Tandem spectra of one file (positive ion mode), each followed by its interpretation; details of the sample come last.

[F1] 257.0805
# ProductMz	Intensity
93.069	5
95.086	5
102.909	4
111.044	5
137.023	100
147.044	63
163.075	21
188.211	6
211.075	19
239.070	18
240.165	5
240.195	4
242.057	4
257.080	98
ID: isoliquiritigenin, C15H12O4, [M+H]+, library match (level 2). SMILES c1cc(O)ccc1C=CC(=O)c1ccc(O)cc1O Could also be Liquiritigenin (O=C1CC(c2ccc(O)cc2)Oc2cc(O)ccc21). Compound class: Linear 1,3-diarylpropanoids. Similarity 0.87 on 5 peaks. Eluted at 10.0 min.
Fragment ions: m/z 257.080 C15H13O4+ precursor; m/z 239.070 C15H11O3+ (loss of H2O); m/z 211.075 C14H11O2+ (loss of CH2O2); m/z 147.044 C9H7O2+; m/z 137.023 C7H5O3+

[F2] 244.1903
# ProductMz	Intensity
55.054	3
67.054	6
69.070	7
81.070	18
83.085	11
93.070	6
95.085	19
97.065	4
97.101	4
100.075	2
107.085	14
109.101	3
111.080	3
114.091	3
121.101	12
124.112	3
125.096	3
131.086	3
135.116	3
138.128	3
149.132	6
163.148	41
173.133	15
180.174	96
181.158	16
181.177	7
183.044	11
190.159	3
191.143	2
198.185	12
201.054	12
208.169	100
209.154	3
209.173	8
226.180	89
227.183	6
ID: Ion C13H26NO3+, likely [M+H]+ of C13H25NO3; structure open. Class: Fatty Acyls. Estimated probability 0.96. Eluted at 10.0 min.
Structure candidates for C13H25NO3 [M+H]+, most likely first: 13-amino-13-oxotridecanoic acid, NC(=O)CCCCCCCCCCCC(=O)O (in silico) 21%; not listed 79%
Fragment ions: m/z 226.180 C13H24NO2+ (loss of H2O); m/z 208.169 C13H22NO+ (loss of 2 H2O); m/z 198.185 C12H24NO+ (loss of CH2O2); m/z 181.158 C12H21O+ (loss of CH5NO2); m/z 180.174 C12H22N+ (loss of CH2O2 + H2O); m/z 173.133 C13H17+ (loss of H9NO3); m/z 163.148 C12H19+ (loss of CH7NO3); m/z 149.132 C11H17+ (loss of C2H9NO3); m/z 121.101 C9H13+; m/z 107.085 C8H11+; m/z 95.085 C7H11+; m/z 93.070 C7H9+; m/z 83.085 C6H11+; m/z 81.070 C6H9+; m/z 69.070 C5H9+; m/z 67.054 C5H7+

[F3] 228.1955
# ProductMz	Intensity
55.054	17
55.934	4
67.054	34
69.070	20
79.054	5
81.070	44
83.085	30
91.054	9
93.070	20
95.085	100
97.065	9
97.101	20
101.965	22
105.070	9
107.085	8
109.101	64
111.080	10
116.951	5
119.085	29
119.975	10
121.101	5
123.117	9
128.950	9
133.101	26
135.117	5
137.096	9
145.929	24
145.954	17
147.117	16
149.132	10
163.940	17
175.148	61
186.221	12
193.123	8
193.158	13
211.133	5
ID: The ion is C13H26NO2+. Class: Fatty Acyls. Estimated probability 1.00. Eluted at 10.2 min.
Fragment ions: m/z 193.158 C13H21O+ (loss of H2O + NH3); m/z 175.148 C13H19+ (loss of 2 H2O + NH3); m/z 149.132 C11H17+ (loss of C2H9NO2); m/z 147.117 C11H15+ (loss of C2H11NO2); m/z 135.117 C10H15+ (loss of C3H11NO2); m/z 133.101 C10H13+ (loss of C3H13NO2); m/z 123.117 C9H15+; m/z 121.101 C9H13+; m/z 119.085 C9H11+; m/z 111.080 C7H11O+; m/z 109.101 C8H13+; m/z 107.085 C8H11+; m/z 105.070 C8H9+; m/z 97.101 C7H13+; m/z 97.065 C6H9O+; m/z 95.085 C7H11+; m/z 93.070 C7H9+; m/z 91.054 C7H7+; m/z 83.085 C6H11+; m/z 81.070 C6H9+; m/z 79.054 C6H7+; m/z 69.070 C5H9+; m/z 67.054 C5H7+; m/z 55.054 C4H7+

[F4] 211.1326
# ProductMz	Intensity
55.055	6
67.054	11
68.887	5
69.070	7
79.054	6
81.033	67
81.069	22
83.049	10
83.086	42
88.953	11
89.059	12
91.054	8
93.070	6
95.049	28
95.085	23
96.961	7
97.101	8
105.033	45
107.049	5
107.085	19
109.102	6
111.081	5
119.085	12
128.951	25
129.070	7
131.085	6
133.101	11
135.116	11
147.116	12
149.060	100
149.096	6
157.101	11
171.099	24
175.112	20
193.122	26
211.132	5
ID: The ion is C12H19O3+. Estimated probability 1.00. Eluted at 10.2 min.
Fragment ions: m/z 211.132 C12H19O3+ precursor; m/z 193.122 C12H17O2+ (loss of H2O); m/z 175.112 C12H15O+ (loss of 2 H2O); m/z 157.101 C12H13+ (loss of 3 H2O); m/z 149.096 C10H13O+ (loss of C2H6O2); m/z 149.060 C9H9O2+ (loss of C3H10O); m/z 147.116 C11H15+ (loss of CH2O2 + H2O); m/z 135.116 C10H15+ (loss of C2H4O3); m/z 133.101 C10H13+ (loss of C2H6O3); m/z 131.085 C10H11+ (loss of C2H8O3); m/z 129.070 C10H9+ (loss of C2H10O3); m/z 119.085 C9H11+ (loss of C3H8O3); m/z 111.081 C7H11O+; m/z 109.102 C8H13+; m/z 107.085 C8H11+; m/z 107.049 C7H7O+; m/z 105.033 C7H5O+; m/z 97.101 C7H13+; m/z 95.085 C7H11+; m/z 95.049 C6H7O+; m/z 93.070 C7H9+; m/z 91.054 C7H7+; m/z 83.086 C6H11+; m/z 83.049 C5H7O+; m/z 81.069 C6H9+; m/z 81.033 C5H5O+; m/z 79.054 C6H7+; m/z 69.070 C5H9+; m/z 67.054 C5H7+; m/z 55.055 C4H7+

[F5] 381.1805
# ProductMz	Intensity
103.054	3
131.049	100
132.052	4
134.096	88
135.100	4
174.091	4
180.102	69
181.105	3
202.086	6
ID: The ion is C22H25N2O4+. Class: Carboxylic acids and derivatives. Estimated probability 0.99. Eluted at 10.3 min.
Fragment ions: m/z 202.086 C12H12NO2+; m/z 180.102 C10H14NO2+; m/z 134.096 C9H12N+; m/z 131.049 C9H7O+

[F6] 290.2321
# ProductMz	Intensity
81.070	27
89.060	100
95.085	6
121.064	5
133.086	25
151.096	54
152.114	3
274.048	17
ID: Precursor ion composition C15H32NO4+; no structure assigned. Eluted at 10.3 min.
Fragment ions: m/z 151.096 C6H15O4+; m/z 121.064 C8H9O+; m/z 95.085 C7H11+; m/z 81.070 C6H9+

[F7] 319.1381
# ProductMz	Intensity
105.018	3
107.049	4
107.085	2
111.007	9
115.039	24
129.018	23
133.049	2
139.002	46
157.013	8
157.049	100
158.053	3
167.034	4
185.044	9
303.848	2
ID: Acetyltriethyl citrate, C14H22O8, [M+H]+, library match (level 2). SMILES CCOC(=O)CC(CC(=O)OCC)(OC(C)=O)C(=O)OCC Isomers are not excluded. Class: Organic acids and derivatives / Carboxylic acids and derivatives. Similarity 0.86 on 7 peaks. Eluted at 10.3 min.
Fragment ions: m/z 185.044 C8H9O5+; m/z 167.034 C8H7O4+; m/z 157.049 C7H9O4+; m/z 157.013 C6H5O5+; m/z 129.018 C5H5O4+; m/z 115.039 C5H7O3+

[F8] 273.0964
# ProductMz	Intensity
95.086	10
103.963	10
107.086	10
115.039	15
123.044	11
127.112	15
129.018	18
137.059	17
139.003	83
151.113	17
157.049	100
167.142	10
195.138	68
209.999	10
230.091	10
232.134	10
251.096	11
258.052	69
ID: The ion is C12H17O7+. Estimated probability 0.99. Eluted at 10.4 min.
Structure candidates, most likely first: C=CCOC(=O)CC(O)(CC(=O)OCC=C)C(=O)O as [M+H]+ 18%; CCOC(=O)CC(O)(CC(=O)OC(C)=O)C(=O)OCC as [M+H-H2O]+ 4%; not listed 78%
Fragment ions: m/z 157.049 C7H9O4+; m/z 137.059 C8H9O2+; m/z 129.018 C5H5O4+; m/z 127.112 C8H15O+; m/z 123.044 C7H7O2+; m/z 115.039 C5H7O3+; m/z 107.086 C8H11+; m/z 95.086 C7H11+

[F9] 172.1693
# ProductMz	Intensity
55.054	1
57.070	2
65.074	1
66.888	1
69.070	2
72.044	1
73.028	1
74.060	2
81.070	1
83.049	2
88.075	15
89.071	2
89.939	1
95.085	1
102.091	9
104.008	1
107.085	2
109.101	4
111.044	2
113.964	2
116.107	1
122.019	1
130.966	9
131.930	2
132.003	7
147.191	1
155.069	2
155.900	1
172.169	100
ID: Ion C10H22NO+, likely [M+H]+ of C10H21NO; structure open. Estimated probability 0.96. Eluted at 10.4 min.
Structure candidates for C10H21NO [M+H]+, most likely first: Decanamide, CCCCCCCCCC(N)=O 23%; not listed 77%
Fragment ions: m/z 172.169 C10H22NO+ precursor; m/z 116.107 C6H14NO+ (loss of C4H8); m/z 109.101 C8H13+ (loss of C2H9NO); m/z 102.091 C5H12NO+ (loss of C5H10); m/z 95.085 C7H11+ (loss of C3H11NO); m/z 88.075 C4H10NO+ (loss of C6H12); m/z 83.049 C5H7O+ (loss of C5H15N); m/z 81.070 C6H9+ (loss of C4H13NO); m/z 74.060 C3H8NO+ (loss of C7H14); m/z 72.044 C3H6NO+; m/z 69.070 C5H9+; m/z 57.070 C4H9+; m/z 55.054 C4H7+

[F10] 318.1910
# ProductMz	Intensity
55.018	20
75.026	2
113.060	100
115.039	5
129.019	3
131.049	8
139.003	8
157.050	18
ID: Ion C15H28NO6+, likely [M+NH4]+ of C15H24O6; structure open. Estimated probability 0.94. Eluted at 10.4 min.
Structure candidates for C15H24O6 [M+NH4]+, most likely first: 2-[2-(2-prop-2-enoyloxypropoxy)propoxy]propyl prop-2-enoate, C=CC(=O)OCC(C)OCC(C)OCC(C)OC(=O)C=C 21%; C=CC(=O)OCC(C)OCC(C)OC(C)COC(=O)C=C 18%; C=CC(=O)OC(C)COCC(C)OCC(C)OC(=O)C=C 5%; not listed 56%
Fragment ions: m/z 157.050 C7H9O4+; m/z 131.049 C9H7O+; m/z 115.039 C5H7O3+; m/z 113.060 C6H9O2+; m/z 55.018 C3H3O+

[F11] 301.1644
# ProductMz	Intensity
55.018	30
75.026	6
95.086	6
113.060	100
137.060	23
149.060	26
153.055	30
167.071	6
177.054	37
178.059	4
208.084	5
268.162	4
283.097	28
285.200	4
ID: The ion is C15H25O6+. This ion alone may not settle the call. Estimated probability 0.97. Eluted at 10.5 min.
Fragment ions: m/z 167.071 C9H11O3+; m/z 153.055 C8H9O3+; m/z 149.060 C9H9O2+; m/z 137.060 C8H9O2+; m/z 113.060 C6H9O2+; m/z 95.086 C7H11+; m/z 55.018 C3H3O+

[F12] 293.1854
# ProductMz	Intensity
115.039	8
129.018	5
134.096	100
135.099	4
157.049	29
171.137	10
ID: Ion C16H25N2O3+, likely [M+H]+ of C16H24N2O3; structure open. Estimated probability 0.95. Eluted at 10.5 min.
Fragment ions: m/z 171.137 C10H19O2+; m/z 134.096 C9H12N+; m/z 115.039 C5H7O3+

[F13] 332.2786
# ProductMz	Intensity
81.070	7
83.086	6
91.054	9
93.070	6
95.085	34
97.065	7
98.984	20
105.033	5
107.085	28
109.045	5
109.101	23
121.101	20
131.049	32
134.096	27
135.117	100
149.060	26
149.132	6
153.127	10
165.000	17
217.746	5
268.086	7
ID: The ion is C18H38NO4+. Estimated probability 0.94. Eluted at 10.5 min.
Fragment ions: m/z 153.127 C10H17O+; m/z 149.132 C11H17+; m/z 135.117 C10H15+; m/z 121.101 C9H13+; m/z 109.101 C8H13+; m/z 107.085 C8H11+; m/z 105.033 C7H5O+; m/z 97.065 C6H9O+; m/z 95.085 C7H11+; m/z 93.070 C7H9+; m/z 91.054 C7H7+; m/z 83.086 C6H11+; m/z 81.070 C6H9+

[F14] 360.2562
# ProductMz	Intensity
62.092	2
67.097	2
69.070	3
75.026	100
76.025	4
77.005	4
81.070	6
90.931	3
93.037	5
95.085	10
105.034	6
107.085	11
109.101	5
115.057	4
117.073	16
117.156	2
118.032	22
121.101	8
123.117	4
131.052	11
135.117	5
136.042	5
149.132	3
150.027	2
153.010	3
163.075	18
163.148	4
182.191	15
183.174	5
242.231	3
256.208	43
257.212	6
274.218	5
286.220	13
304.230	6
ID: C19H38NO3S+ fits the precursor and fragments; [M+H]+ of C19H37NO3S. Structure not assigned. Eluted at 10.8 min.
Fragment ions: m/z 304.230 C16H34NO2S+ (loss of C3H4O); m/z 286.220 C16H32NOS+ (loss of C3H6O2); m/z 256.208 C15H30NS+; m/z 183.174 C12H23O+; m/z 182.191 C12H24N+; m/z 163.148 C12H19+; m/z 163.075 C10H11O2+; m/z 136.042 C4H10NO2S+; m/z 135.117 C10H15+; m/z 131.052 C6H11OS+; m/z 121.101 C9H13+; m/z 118.032 C4H8NOS+; m/z 117.073 C6H13S+; m/z 115.057 C6H11S+; m/z 109.101 C8H13+; m/z 107.085 C8H11+; m/z 105.034 C7H5O+; m/z 95.085 C7H11+; m/z 93.037 C3H9OS+; m/z 81.070 C6H9+; m/z 77.005 C2H5OS+; m/z 75.026 C3H7S+

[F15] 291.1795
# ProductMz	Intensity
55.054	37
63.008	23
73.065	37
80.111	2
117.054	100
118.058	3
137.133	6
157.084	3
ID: Ion C14H27O6+, likely [M+H]+ of C14H26O6; structure open. Estimated probability 0.95. Eluted at 11.0 min.
Structure candidates for C14H26O6 [M+H]+, most likely first: CC(OC(=O)OC(C)(C)C)C(C)OC(=O)OC(C)(C)C 8%; CC(C)COC(=O)OC(C)C(C)OC(=O)OCC(C)C 4%; butan-2-yl 3-butan-2-yloxycarbonyloxybutan-2-yl carbonate, CCC(C)OC(=O)OC(C)C(C)OC(=O)OC(C)CC 4%; not listed 84%
Fragment ions: m/z 137.133 C10H17+; m/z 117.054 C5H9O3+; m/z 73.065 C4H9O+; m/z 63.008 CH3O3+; m/z 55.054 C4H7+

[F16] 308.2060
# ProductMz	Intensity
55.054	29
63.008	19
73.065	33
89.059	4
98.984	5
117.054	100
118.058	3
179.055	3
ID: Ion C14H30NO6+, likely [M+NH4]+ of C14H26O6; structure open. Estimated probability 0.99. Eluted at 11.0 min.
Structure candidates for C14H26O6 [M+NH4]+, most likely first: CC(OC(=O)OC(C)(C)C)C(C)OC(=O)OC(C)(C)C 11%; CC(C)(C)OC(=O)OCCCCOC(=O)OC(C)(C)C (in silico) 8%; butan-2-yl 3-butan-2-yloxycarbonyloxybutan-2-yl carbonate, CCC(C)OC(=O)OC(C)C(C)OC(=O)OC(C)CC 4%; not listed 77%
Fragment ions: m/z 117.054 C5H9O3+; m/z 89.059 C4H9O2+; m/z 73.065 C4H9O+; m/z 63.008 CH3O3+; m/z 55.054 C4H7+

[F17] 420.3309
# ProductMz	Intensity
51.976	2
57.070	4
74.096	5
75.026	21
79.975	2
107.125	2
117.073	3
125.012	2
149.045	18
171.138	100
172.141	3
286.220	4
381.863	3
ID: Ion C22H46NO6+, likely [M+NH4]+ of C22H42O6; structure open. Estimated probability 0.92. Eluted at 11.9 min.
Structure candidates for C22H42O6 [M+NH4]+, most likely first: Triethylene glycol bis(2-ethylhexanoate), CCCCC(CC)C(=O)OCCOCCOCCOC(=O)C(CC)CCCC 22%; 2-[2-(2-octanoyloxyethoxy)ethoxy]ethyl octanoate, CCCCCCCC(=O)OCCOCCOCCOC(=O)CCCCCCC 4%; not listed 74%
Fragment ions: m/z 171.138 C10H19O2+; m/z 149.045 C5H9O5+; m/z 57.070 C4H9+

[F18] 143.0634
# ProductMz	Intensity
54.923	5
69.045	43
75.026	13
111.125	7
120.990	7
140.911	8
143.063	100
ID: Ion C6H11N2S+, likely [M+H]+ of C6H10N2S; structure open. Estimated probability 0.92. Eluted at 12.3 min.
Structure candidates for C6H10N2S [M+H]+, most likely first: 3-imidazol-1-ylpropane-1-thiol, SCCCn1ccnc1 14%; 2-pyrazol-1-ylpropane-2-thiol, CC(C)(S)n1cccn1 6%; 1-imidazol-1-ylpropane-2-thiol, CC(S)Cn1ccnc1 5%; not listed 75%
Fragment ions: m/z 143.063 C6H11N2S+ precursor; m/z 75.026 C3H7S+ (loss of C3H4N2); m/z 69.045 C3H5N2+ (loss of C3H6S)

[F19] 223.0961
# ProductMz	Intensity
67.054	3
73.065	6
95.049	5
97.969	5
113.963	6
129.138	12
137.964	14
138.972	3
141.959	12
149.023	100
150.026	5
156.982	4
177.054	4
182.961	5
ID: [M+H]+ of C12H14O4: Diethyl phthalate, CCOC(=O)c1ccccc1C(=O)OCC, or an isomer much like it. Class: Benzene and substituted derivatives. Estimated probability 0.94. Eluted at 12.7 min.
Structure candidates for C12H14O4 [M+H]+, most likely first: Diethyl phthalate, CCOC(=O)c1ccccc1C(=O)OCC 47%; not listed 53%
Fragment ions: m/z 149.023 C8H5O3+ (loss of C4H10O); m/z 95.049 C6H7O+; m/z 73.065 C4H9O+

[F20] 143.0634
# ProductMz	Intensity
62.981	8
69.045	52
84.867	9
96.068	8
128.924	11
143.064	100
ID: Ion C6H11N2S+, likely [M+H]+ of C6H10N2S; structure open. Estimated probability 0.91. Eluted at 13.3 min.
Fragment ions: m/z 143.064 C6H11N2S+ precursor; m/z 69.045 C3H5N2+ (loss of C3H6S)

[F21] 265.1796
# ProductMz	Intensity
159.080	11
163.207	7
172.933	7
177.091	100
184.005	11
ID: The ion is C16H25O3+. Estimated probability 0.93. Eluted at 14.8 min.
Fragment ions: m/z 177.091 C11H13O2+ (loss of C5H12O)

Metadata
The study covers: Aspergillaceae sp., Meruliaceae sp.
Mass spectrometer: Q Exactive Plus
Method: reverse phase LC-MS/MS, Q Exactive Plus
Material: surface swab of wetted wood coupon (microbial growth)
Extract: ethanol swab extract
Project: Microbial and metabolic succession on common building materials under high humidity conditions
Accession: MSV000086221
